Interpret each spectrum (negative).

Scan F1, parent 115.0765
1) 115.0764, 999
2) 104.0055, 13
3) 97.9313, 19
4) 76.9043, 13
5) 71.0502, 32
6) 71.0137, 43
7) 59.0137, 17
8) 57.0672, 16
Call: Composition C6H11O2-; not identified further. Estimated probability 1.00. Collision energy 27.5.
Fragment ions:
- 59.0137 C2H3O2- (C4H8 lost)
- 71.0137 C3H3O2- (C3H8 lost)
- 71.0502 C4H7O- (C2H4O lost)
- 115.0764 precursor

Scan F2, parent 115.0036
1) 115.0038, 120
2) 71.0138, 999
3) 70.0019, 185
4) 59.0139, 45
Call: Likely formula C4H4O4 ([M-H]-, ion C4H3O4-). Estimated probability 0.99. Collision energy 27.5.
Ranked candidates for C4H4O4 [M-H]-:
- Fumaric acid, O=C(O)C=CC(=O)O 0.48
- 2-oxooxetane-3-carboxylic acid, O=C(O)C1COC1=O 0.09
- 2-methyl-3-oxooxirane-2-carboxylic acid, CC1(C(=O)O)OC1=O 0.06
- none of these 0.37
Fragment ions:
- 59.0139 C2H3O2- (C2O2 lost)
- 71.0138 C3H3O2- (CO2 lost)
- 115.0038 precursor

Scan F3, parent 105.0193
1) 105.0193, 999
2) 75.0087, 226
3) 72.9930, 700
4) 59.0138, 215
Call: Composition C3H5O4-; not identified further. Estimated probability 1.00. Collision energy 27.5.
Fragment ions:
- 59.0138 C2H3O2- (CH2O2 lost)
- 72.9930 C2HO3- (CH4O lost)
- 75.0087 C2H3O3- (CH2O lost)
- 105.0193 precursor

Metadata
Species named by the depositors: Calystegia hederacea
MS platform: Q Exactive
Data set: Reference metabolome of Calystegia hederacea, several tissues, redundant spectra removed
